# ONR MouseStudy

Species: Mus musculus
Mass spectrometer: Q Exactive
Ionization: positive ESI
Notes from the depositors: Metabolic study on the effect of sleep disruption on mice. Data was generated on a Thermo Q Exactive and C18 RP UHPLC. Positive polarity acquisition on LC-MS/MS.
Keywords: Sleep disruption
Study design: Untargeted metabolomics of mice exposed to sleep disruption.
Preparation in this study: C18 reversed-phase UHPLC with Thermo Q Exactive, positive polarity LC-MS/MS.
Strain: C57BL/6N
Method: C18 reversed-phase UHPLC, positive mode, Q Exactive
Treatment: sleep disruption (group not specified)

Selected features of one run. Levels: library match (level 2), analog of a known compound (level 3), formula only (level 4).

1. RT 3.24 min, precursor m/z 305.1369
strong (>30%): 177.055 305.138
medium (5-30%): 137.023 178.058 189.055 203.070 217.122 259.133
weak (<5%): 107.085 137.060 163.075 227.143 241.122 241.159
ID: C17H21O5+; most likely C17H20O5 as [M+H]+. No structure assigned. Class: Prenol lipids. Confidence 0.98.
Ranked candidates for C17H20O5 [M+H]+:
  CC1(C(=O)O)CCCC2(C)c3cc(O)c(O)cc3C(=O)CC12 (in silico), p=0.09
  CC1(C(=O)O)CCCC2(C)c3ccc(O)c(O)c3C(=O)CC12 (in silico), p=0.06
  none of these, p=0.85
Peak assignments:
  m/z 107.085 C8H11+
  m/z 137.023 C7H5O3+
  m/z 163.075 C10H11O2+
  m/z 177.055 C10H9O3+
  m/z 189.055 C11H9O3+
  m/z 203.070 C12H11O3+
  m/z 217.122 C14H17O2+
  m/z 259.133 C16H19O3+
  m/z 305.138 precursor

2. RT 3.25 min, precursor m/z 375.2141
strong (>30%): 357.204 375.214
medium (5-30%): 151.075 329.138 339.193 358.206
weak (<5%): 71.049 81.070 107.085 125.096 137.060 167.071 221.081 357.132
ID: C20H32NaO5+; most likely C20H32O5 as [M+Na]+. No structure assigned. Confidence 1.00.
Ranked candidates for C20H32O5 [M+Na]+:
  Prostaglandin E2, CCCCCC(O)C=CC1C(O)CC(=O)C1CC=CCCCC(=O)O, p=0.15
  PGI2, CCCCCC(O)C=CC1C(O)CC2OC(=CCCCC(=O)O)CC21, p=0.08
  CC1=CC(=O)CC(C)(O)C2C(O)CC(C)(O)C2C(=O)C(C(C)C)CC1, p=0.08
  none of these, p=0.69
Peak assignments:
  m/z 137.060 C8H9O2+
  m/z 151.075 C9H11O2+
  m/z 167.071 C9H11O3+
  m/z 357.204 C20H30NaO4+
  m/z 375.214 precursor

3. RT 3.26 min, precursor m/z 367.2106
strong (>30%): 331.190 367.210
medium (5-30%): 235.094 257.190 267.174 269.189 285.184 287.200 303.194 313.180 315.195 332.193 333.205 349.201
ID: Ion formula C20H31O6+; adduct and structure open. Confidence 0.97.
Peak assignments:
  m/z 257.190 C18H25O+
  m/z 267.174 C19H23O+
  m/z 269.189 C19H25O+
  m/z 285.184 C19H25O2+
  m/z 287.200 C19H27O2+
  m/z 303.194 C19H27O3+
  m/z 313.180 C20H25O3+
  m/z 331.190 C20H27O4+
  m/z 349.201 C20H29O5+
  m/z 367.210 precursor

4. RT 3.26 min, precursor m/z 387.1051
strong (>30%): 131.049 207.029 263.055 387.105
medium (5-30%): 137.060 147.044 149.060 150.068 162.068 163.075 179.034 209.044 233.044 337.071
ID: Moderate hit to Cleomiscosin A, C(O)C1Oc2c(c(OC)cc3ccc(=O)oc23)OC1c1ccc(O)c(OC)c1; C20H18O8 as [M+H]+. The formula is firmer than the structure. Belongs to Coumarinolignans.
Peak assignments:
  m/z 131.049 C9H7O+
  m/z 137.060 C8H9O2+
  m/z 147.044 C9H7O2+
  m/z 149.060 C9H9O2+
  m/z 150.068 C9H10O2+•
  m/z 162.068 C10H10O2+•
  m/z 163.075 C10H11O2+
  m/z 179.034 C9H7O4+
  m/z 207.029 C10H7O5+
  m/z 209.044 C10H9O5+
  m/z 263.055 C13H11O6+
  m/z 337.071 C19H13O6+
  m/z 387.105 precursor

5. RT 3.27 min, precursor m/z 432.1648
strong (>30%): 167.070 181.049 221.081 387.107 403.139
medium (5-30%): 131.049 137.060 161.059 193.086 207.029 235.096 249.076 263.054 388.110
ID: C22H26NO8+; most likely C22H22O8 as [M+NH4]+. No structure assigned. Confidence 0.94.
Peak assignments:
  m/z 131.049 C9H7O+
  m/z 137.060 C8H9O2+
  m/z 161.059 C10H9O2+
  m/z 167.070 C9H11O3+
  m/z 181.049 C9H9O4+
  m/z 193.086 C11H13O3+
  m/z 207.029 C10H7O5+
  m/z 221.081 C12H13O4+
  m/z 235.096 C13H15O4+
  m/z 249.076 C13H13O5+
  m/z 263.054 C13H11O6+
  m/z 387.107 C20H19O8+
  m/z 403.139 C21H23O8+

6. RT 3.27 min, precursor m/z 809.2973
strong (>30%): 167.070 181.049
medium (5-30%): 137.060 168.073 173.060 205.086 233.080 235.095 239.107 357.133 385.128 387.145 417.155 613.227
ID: C42H49O16+; most likely C42H48O16 as [M+H]+. No structure assigned. Confidence 0.92.
Peak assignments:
  m/z 137.060 C8H9O2+
  m/z 167.070 C9H11O3+
  m/z 173.060 C11H9O2+
  m/z 181.049 C9H9O4+
  m/z 205.086 C12H13O3+
  m/z 233.080 C13H13O4+
  m/z 235.095 C13H15O4+
  m/z 239.107 C16H15O2+
  m/z 357.133 C20H21O6+
  m/z 385.128 C21H21O7+
  m/z 387.145 C21H23O7+
  m/z 417.155 C22H25O8+
  m/z 613.227 C32H37O12+

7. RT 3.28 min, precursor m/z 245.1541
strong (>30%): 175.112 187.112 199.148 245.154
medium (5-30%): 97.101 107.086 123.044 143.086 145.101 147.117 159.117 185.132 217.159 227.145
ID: Ion formula C16H21O2+; adduct and structure open. Confidence 1.00.
Peak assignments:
  m/z 97.101 C7H13+
  m/z 107.086 C8H11+
  m/z 123.044 C7H7O2+
  m/z 143.086 C11H11+
  m/z 145.101 C11H13+
  m/z 147.117 C11H15+
  m/z 159.117 C12H15+
  m/z 175.112 C12H15O+
  m/z 185.132 C14H17+
  m/z 187.112 C13H15O+
  m/z 199.148 C15H19+
  m/z 217.159 C15H21O+
  m/z 245.154 precursor

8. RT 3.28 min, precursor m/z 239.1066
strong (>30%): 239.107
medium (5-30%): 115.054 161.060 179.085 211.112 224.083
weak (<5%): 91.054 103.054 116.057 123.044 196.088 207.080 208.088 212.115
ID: Ion formula C16H15O2+; adduct and structure open. Confidence 1.00.
Peak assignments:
  m/z 91.054 C7H7+
  m/z 103.054 C8H7+
  m/z 115.054 C9H7+
  m/z 123.044 C7H7O2+
  m/z 161.060 C10H9O2+
  m/z 179.085 C14H11+
  m/z 207.080 C15H11O+
  m/z 208.088 C15H12O+•
  m/z 211.112 C15H15O+
  m/z 224.083 C15H12O2+•
  m/z 239.107 precursor

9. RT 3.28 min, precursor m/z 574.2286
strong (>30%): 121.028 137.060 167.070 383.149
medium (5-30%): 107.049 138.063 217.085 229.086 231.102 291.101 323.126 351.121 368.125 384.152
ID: C29H36NO11+; most likely C29H32O11 as [M+NH4]+. No structure assigned. Confidence 0.97.
Ranked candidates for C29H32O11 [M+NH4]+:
  SP(8-8)S, COc1cc(C(O)C2COC(c3cc(OC)c(O)c(OC)c3)C2COC(=O)c2ccc(O)cc2)cc(OC)c1O, p=0.25
  none of these, p=0.75
Peak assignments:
  m/z 107.049 C7H7O+
  m/z 121.028 C7H5O2+
  m/z 137.060 C8H9O2+
  m/z 167.070 C9H11O3+
  m/z 217.085 C13H13O3+
  m/z 229.086 C14H13O3+
  m/z 231.102 C14H15O3+
  m/z 291.101 C19H15O3+
  m/z 323.126 C20H19O4+
  m/z 351.121 C21H19O5+
  m/z 368.125 C21H20O6+•
  m/z 383.149 C22H23O6+

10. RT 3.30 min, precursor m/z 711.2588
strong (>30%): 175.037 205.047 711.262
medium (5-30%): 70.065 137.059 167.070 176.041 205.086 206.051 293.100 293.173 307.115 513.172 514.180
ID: C35H44NaO14+; most likely C35H44O14 as [M+Na]+. No structure assigned. Confidence 0.92.
Peak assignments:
  m/z 137.059 C8H9O2+
  m/z 167.070 C9H11O3+
  m/z 175.037 C8H8NaO3+
  m/z 205.047 C9H10NaO4+
  m/z 205.086 C12H13O3+
  m/z 293.100 C13H18NaO6+
  m/z 293.173 C15H26NaO4+
  m/z 307.115 C14H20NaO6+
  m/z 513.172 C25H30NaO10+
  m/z 514.180 C25H31NaO10+•
  m/z 711.262 precursor

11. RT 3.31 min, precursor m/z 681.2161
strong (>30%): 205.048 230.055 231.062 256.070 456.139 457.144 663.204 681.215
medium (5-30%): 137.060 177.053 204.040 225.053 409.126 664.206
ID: C33H38NaO14+; most likely C33H38O14 as [M+Na]+. No structure assigned. Confidence 0.94.
Peak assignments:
  m/z 137.060 C8H9O2+
  m/z 204.040 C9H9NaO4+•
  m/z 205.048 C9H10NaO4+
  m/z 225.053 C12H10NaO3+
  m/z 230.055 C11H11NaO4+•
  m/z 231.062 C11H12NaO4+
  m/z 256.070 C13H13NaO4+•
  m/z 409.126 C21H22NaO7+
  m/z 663.204 C33H36NaO13+
  m/z 681.215 precursor

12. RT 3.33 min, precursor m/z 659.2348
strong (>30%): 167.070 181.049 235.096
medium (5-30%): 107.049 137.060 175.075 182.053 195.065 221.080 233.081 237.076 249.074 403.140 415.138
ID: C33H39O14+; most likely C33H38O14 as [M+H]+. No structure assigned. Class: Furanoid lignans. Confidence 0.95.
Peak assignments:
  m/z 107.049 C7H7O+
  m/z 137.060 C8H9O2+
  m/z 167.070 C9H11O3+
  m/z 175.075 C11H11O2+
  m/z 181.049 C9H9O4+
  m/z 195.065 C10H11O4+
  m/z 221.080 C12H13O4+
  m/z 233.081 C13H13O4+
  m/z 235.096 C13H15O4+
  m/z 237.076 C12H13O5+
  m/z 403.140 C21H23O8+
  m/z 415.138 C22H23O8+

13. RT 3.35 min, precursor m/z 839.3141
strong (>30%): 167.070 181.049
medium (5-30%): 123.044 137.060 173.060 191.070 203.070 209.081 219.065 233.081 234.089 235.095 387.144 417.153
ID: Ion formula C43H51O17+; adduct and structure open. Confidence 0.93.
Peak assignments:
  m/z 123.044 C7H7O2+
  m/z 137.060 C8H9O2+
  m/z 167.070 C9H11O3+
  m/z 173.060 C11H9O2+
  m/z 181.049 C9H9O4+
  m/z 191.070 C11H11O3+
  m/z 203.070 C12H11O3+
  m/z 209.081 C11H13O4+
  m/z 219.065 C12H11O4+
  m/z 233.081 C13H13O4+
  m/z 234.089 C13H14O4+•
  m/z 235.095 C13H15O4+
  m/z 387.144 C21H23O7+
  m/z 417.153 C22H25O8+

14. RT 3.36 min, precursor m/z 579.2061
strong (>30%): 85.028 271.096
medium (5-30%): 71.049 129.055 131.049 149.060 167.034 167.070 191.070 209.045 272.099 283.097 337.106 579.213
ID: C28H35O13+; most likely C28H34O13 as [M+H]+. No structure assigned. Class: Flavonoids. Confidence 0.98.
Peak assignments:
  m/z 71.049 C4H7O+
  m/z 85.028 C4H5O2+
  m/z 129.055 C6H9O3+
  m/z 131.049 C9H7O+
  m/z 149.060 C9H9O2+
  m/z 167.034 C8H7O4+
  m/z 167.070 C9H11O3+
  m/z 191.070 C11H11O3+
  m/z 209.045 C10H9O5+
  m/z 271.096 C16H15O4+
  m/z 283.097 C17H15O4+
  m/z 337.106 C20H17O5+
  m/z 579.213 precursor

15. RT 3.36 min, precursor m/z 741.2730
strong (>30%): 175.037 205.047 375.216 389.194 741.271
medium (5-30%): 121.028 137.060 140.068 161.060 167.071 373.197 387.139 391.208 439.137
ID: No annotation.

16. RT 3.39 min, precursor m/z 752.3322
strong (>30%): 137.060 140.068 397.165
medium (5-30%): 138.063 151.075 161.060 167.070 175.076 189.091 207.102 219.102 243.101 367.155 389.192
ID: Unknown.

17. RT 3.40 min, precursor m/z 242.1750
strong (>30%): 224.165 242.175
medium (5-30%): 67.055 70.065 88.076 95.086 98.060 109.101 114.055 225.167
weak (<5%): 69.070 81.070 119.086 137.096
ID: Ion formula C13H24NO3+; adduct and structure open. Confidence 1.00.
Peak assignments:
  m/z 67.055 C5H7+
  m/z 69.070 C5H9+
  m/z 70.065 C4H8N+
  m/z 81.070 C6H9+
  m/z 88.076 C4H10NO+
  m/z 95.086 C7H11+
  m/z 98.060 C5H8NO+
  m/z 109.101 C8H13+
  m/z 114.055 C5H8NO2+
  m/z 119.086 C9H11+
  m/z 137.096 C9H13O+
  m/z 224.165 C13H22NO2+
  m/z 242.175 precursor

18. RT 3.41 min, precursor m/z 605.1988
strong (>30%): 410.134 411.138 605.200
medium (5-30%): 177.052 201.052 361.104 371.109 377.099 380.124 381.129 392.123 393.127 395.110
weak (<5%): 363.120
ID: C31H34NaO11+; most likely C31H34O11 as [M+Na]+. No structure assigned. Class: 2-arylbenzofuran flavonoids. Confidence 0.99.
Ranked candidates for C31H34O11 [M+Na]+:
  COc1cc(C(=O)C(CO)Oc2c(OC)cc(C3Oc4c(OC)cc(C=CCO)cc4C3CO)cc2OC)ccc1O (in silico), p=0.18
  none of these, p=0.82
Peak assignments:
  m/z 177.052 C8H10NaO3+
  m/z 201.052 C10H10NaO3+
  m/z 361.104 C20H18NaO5+
  m/z 363.120 C20H20NaO5+
  m/z 371.109 C18H20NaO7+
  m/z 377.099 C20H18NaO6+
  m/z 381.129 C20H22NaO6+
  m/z 392.123 C21H21NaO6+•
  m/z 395.110 C20H20NaO7+
  m/z 410.134 C21H23NaO7+•
  m/z 605.200 precursor

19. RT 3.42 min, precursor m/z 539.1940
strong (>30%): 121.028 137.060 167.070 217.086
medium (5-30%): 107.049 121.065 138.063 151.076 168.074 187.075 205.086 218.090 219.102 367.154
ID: C29H31O10+; most likely C29H30O10 as [M+H]+. No structure assigned. Confidence 0.96.
Peak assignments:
  m/z 107.049 C7H7O+
  m/z 121.028 C7H5O2+
  m/z 121.065 C8H9O+
  m/z 137.060 C8H9O2+
  m/z 151.076 C9H11O2+
  m/z 167.070 C9H11O3+
  m/z 187.075 C12H11O2+
  m/z 205.086 C12H13O3+
  m/z 217.086 C13H13O3+
  m/z 219.102 C13H15O3+
  m/z 367.154 C22H23O5+

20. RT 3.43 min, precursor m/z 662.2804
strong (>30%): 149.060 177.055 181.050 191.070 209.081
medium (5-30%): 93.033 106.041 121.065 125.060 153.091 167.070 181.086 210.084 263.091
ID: C33H44NO13+; most likely C33H40O13 as [M+NH4]+. No structure assigned. Confidence 1.00.
Peak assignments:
  m/z 93.033 C6H5O+
  m/z 121.065 C8H9O+
  m/z 125.060 C7H9O2+
  m/z 149.060 C9H9O2+
  m/z 153.091 C9H13O2+
  m/z 167.070 C9H11O3+
  m/z 177.055 C10H9O3+
  m/z 181.050 C9H9O4+
  m/z 181.086 C10H13O3+
  m/z 191.070 C11H11O3+
  m/z 209.081 C11H13O4+
  m/z 263.091 C14H15O5+

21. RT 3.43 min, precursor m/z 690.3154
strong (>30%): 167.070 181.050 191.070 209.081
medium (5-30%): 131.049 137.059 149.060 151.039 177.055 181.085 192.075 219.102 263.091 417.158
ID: C35H48NO13+; most likely C35H44O13 as [M+NH4]+. No structure assigned. Confidence 0.98.
Peak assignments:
  m/z 131.049 C9H7O+
  m/z 137.059 C8H9O2+
  m/z 149.060 C9H9O2+
  m/z 151.039 C8H7O3+
  m/z 167.070 C9H11O3+
  m/z 177.055 C10H9O3+
  m/z 181.050 C9H9O4+
  m/z 181.085 C10H13O3+
  m/z 191.070 C11H11O3+
  m/z 209.081 C11H13O4+
  m/z 219.102 C13H15O3+
  m/z 263.091 C14H15O5+

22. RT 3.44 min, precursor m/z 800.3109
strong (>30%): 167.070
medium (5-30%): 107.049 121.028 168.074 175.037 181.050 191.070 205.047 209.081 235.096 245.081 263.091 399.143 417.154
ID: C40H50NO16+; most likely C40H46O16 as [M+NH4]+. No structure assigned. Confidence 0.93.
Ranked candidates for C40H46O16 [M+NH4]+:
  G b S r S acetate, COc1cc(C(OC(C)=O)C(COC(C)=O)Oc2c(OC)cc(C3OCC4C(c5cc(OC)c(OC(C)=O)c(OC)c5)OCC34)cc2OC)ccc1OC(C)=O, p=0.16
  COc1cc(C2OCC3C(c4cc(OC)c(OC(COC(C)=O)C(OC(C)=O)c5cc(OC)c(OC(C)=O)c(OC)c5)c(OC)c4)OCC23)ccc1OC(C)=O (in silico), p=0.03
  none of these, p=0.81
Peak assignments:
  m/z 107.049 C7H7O+
  m/z 121.028 C7H5O2+
  m/z 167.070 C9H11O3+
  m/z 181.050 C9H9O4+
  m/z 191.070 C11H11O3+
  m/z 209.081 C11H13O4+
  m/z 235.096 C13H15O4+
  m/z 245.081 C14H13O4+
  m/z 263.091 C14H15O5+
  m/z 399.143 C22H23O7+
  m/z 417.154 C22H25O8+

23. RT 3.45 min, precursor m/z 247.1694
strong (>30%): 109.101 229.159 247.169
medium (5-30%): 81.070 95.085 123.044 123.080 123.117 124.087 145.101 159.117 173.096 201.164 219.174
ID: Ion formula C16H23O2+; adduct and structure open. Confidence 1.00.
Peak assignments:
  m/z 81.070 C6H9+
  m/z 95.085 C7H11+
  m/z 109.101 C8H13+
  m/z 123.044 C7H7O2+
  m/z 123.080 C8H11O+
  m/z 123.117 C9H15+
  m/z 145.101 C11H13+
  m/z 159.117 C12H15+
  m/z 173.096 C12H13O+
  m/z 201.164 C15H21+
  m/z 219.174 C15H23O+
  m/z 229.159 C16H21O+
  m/z 247.169 precursor

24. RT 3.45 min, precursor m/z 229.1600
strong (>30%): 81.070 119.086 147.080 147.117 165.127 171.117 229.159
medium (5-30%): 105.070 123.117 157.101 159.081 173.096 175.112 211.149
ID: Ion formula C16H21O+; adduct and structure open. Confidence 0.99.
Peak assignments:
  m/z 81.070 C6H9+
  m/z 105.070 C8H9+
  m/z 119.086 C9H11+
  m/z 123.117 C9H15+
  m/z 147.080 C10H11O+
  m/z 147.117 C11H15+
  m/z 157.101 C12H13+
  m/z 159.081 C11H11O+
  m/z 165.127 C11H17O+
  m/z 171.117 C13H15+
  m/z 173.096 C12H13O+
  m/z 175.112 C12H15O+
  m/z 211.149 C16H19+
  m/z 229.159 precursor

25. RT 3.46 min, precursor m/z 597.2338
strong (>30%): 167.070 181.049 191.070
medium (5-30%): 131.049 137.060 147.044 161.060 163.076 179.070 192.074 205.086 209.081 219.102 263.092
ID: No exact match. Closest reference: HDPP-syringaresinol, COc1cc(C(=O)C(CO)Oc2c(OC)cc(C3OCC4C(c5cc(OC)c(O)c(OC)c5)OCC34)cc2OC)cc(OC)c1O ([M+H]+ 643.2385), shifted by -46.0055 (-CH2O2). That gives C32H36O11 ([M+H]+). Treat the relationship as a lead only.
Peak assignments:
  m/z 131.049 C9H7O+
  m/z 137.060 C8H9O2+
  m/z 161.060 C10H9O2+
  m/z 163.076 C10H11O2+
  m/z 167.070 C9H11O3+
  m/z 179.070 C10H11O3+
  m/z 181.049 C9H9O4+
  m/z 191.070 C11H11O3+
  m/z 205.086 C12H13O3+
  m/z 209.081 C11H13O4+
  m/z 219.102 C13H15O3+
  m/z 263.092 C14H15O5+

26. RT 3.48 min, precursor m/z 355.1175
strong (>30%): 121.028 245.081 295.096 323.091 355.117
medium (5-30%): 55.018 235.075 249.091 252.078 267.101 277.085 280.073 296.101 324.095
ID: Ion formula C20H19O6+; adduct and structure open. Confidence 0.91.
Peak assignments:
  m/z 55.018 C3H3O+
  m/z 121.028 C7H5O2+
  m/z 235.075 C16H11O2+
  m/z 245.081 C14H13O4+
  m/z 249.091 C17H13O2+
  m/z 252.078 C16H12O3+•
  m/z 267.101 C17H15O3+
  m/z 277.085 C18H13O3+
  m/z 280.073 C17H12O4+•
  m/z 295.096 C18H15O4+
  m/z 323.091 C19H15O5+
  m/z 355.117 precursor

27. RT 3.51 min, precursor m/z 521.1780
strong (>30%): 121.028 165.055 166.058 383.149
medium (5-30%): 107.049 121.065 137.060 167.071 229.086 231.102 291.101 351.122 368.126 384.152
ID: Ion formula C29H29O9+; adduct and structure open. Confidence 0.93.
Peak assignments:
  m/z 107.049 C7H7O+
  m/z 121.028 C7H5O2+
  m/z 121.065 C8H9O+
  m/z 137.060 C8H9O2+
  m/z 165.055 C9H9O3+
  m/z 167.071 C9H11O3+
  m/z 229.086 C14H13O3+
  m/z 231.102 C14H15O3+
  m/z 291.101 C19H15O3+
  m/z 351.122 C21H19O5+
  m/z 368.126 C21H20O6+•
  m/z 383.149 C22H23O6+

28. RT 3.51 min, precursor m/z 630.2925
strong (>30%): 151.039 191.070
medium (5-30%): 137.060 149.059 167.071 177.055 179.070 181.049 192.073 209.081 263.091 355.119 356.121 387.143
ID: C33H44NO11+; most likely C33H40O11 as [M+NH4]+. No structure assigned. Confidence 0.91.
Peak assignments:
  m/z 137.060 C8H9O2+
  m/z 149.059 C9H9O2+
  m/z 151.039 C8H7O3+
  m/z 167.071 C9H11O3+
  m/z 177.055 C10H9O3+
  m/z 179.070 C10H11O3+
  m/z 181.049 C9H9O4+
  m/z 191.070 C11H11O3+
  m/z 209.081 C11H13O4+
  m/z 263.091 C14H15O5+
  m/z 355.119 C20H19O6+
  m/z 387.143 C21H23O7+

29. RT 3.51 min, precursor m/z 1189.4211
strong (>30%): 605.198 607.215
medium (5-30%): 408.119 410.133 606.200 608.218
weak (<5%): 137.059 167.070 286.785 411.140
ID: Unknown.

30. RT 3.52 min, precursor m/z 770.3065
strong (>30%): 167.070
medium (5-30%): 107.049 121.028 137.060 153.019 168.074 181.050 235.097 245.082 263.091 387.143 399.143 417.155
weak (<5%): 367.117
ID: C39H48NO15+; most likely C39H44O15 as [M+NH4]+. No structure assigned. Class: Furanoid lignans. Confidence 0.93.
Ranked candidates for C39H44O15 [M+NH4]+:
  COc1cc(C(O)C(CO)Oc2c(OC)cc(C3OCC(C(O)c4cc(OC)c(O)c(OC)c4)C3COC(=O)c3ccc(O)cc3)cc2OC)ccc1O, p=0.20
  none of these, p=0.80
Peak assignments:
  m/z 107.049 C7H7O+
  m/z 121.028 C7H5O2+
  m/z 137.060 C8H9O2+
  m/z 153.019 C7H5O4+
  m/z 167.070 C9H11O3+
  m/z 181.050 C9H9O4+
  m/z 235.097 C13H15O4+
  m/z 245.082 C14H13O4+
  m/z 263.091 C14H15O5+
  m/z 367.117 C21H19O6+
  m/z 387.143 C21H23O7+
  m/z 399.143 C22H23O7+
  m/z 417.155 C22H25O8+

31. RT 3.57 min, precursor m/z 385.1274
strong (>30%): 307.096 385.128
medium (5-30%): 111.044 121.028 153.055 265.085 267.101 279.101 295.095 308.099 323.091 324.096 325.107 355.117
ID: Ion formula C21H21O7+; adduct and structure open. Confidence 1.00.
Peak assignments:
  m/z 111.044 C6H7O2+
  m/z 121.028 C7H5O2+
  m/z 153.055 C8H9O3+
  m/z 265.085 C17H13O3+
  m/z 267.101 C17H15O3+
  m/z 279.101 C18H15O3+
  m/z 295.095 C18H15O4+
  m/z 307.096 C19H15O4+
  m/z 323.091 C19H15O5+
  m/z 325.107 C19H17O5+
  m/z 355.117 C20H19O6+
  m/z 385.128 precursor

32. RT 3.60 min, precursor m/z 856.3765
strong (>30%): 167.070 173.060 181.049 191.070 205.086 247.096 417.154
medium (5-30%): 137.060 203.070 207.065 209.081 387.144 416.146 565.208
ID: C44H58NO16+; most likely C44H54O16 as [M+NH4]+. No structure assigned. Confidence 0.90.
Peak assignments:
  m/z 137.060 C8H9O2+
  m/z 167.070 C9H11O3+
  m/z 173.060 C11H9O2+
  m/z 181.049 C9H9O4+
  m/z 191.070 C11H11O3+
  m/z 203.070 C12H11O3+
  m/z 205.086 C12H13O3+
  m/z 207.065 C11H11O4+
  m/z 209.081 C11H13O4+
  m/z 247.096 C14H15O4+
  m/z 387.144 C21H23O7+
  m/z 416.146 C22H24O8+•
  m/z 417.154 C22H25O8+
  m/z 565.208 C31H33O10+

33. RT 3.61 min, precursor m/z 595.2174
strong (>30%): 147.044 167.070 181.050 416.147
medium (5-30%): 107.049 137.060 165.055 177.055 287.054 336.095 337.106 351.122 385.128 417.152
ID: Ion formula C32H35O11+; adduct and structure open. Another ion of the same compound would help confirm this. Confidence 0.96.
Peak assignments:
  m/z 107.049 C7H7O+
  m/z 137.060 C8H9O2+
  m/z 147.044 C9H7O2+
  m/z 165.055 C9H9O3+
  m/z 167.070 C9H11O3+
  m/z 177.055 C10H9O3+
  m/z 181.050 C9H9O4+
  m/z 287.054 C15H11O6+
  m/z 337.106 C20H17O5+
  m/z 351.122 C21H19O5+
  m/z 385.128 C21H21O7+
  m/z 416.147 C22H24O8+•
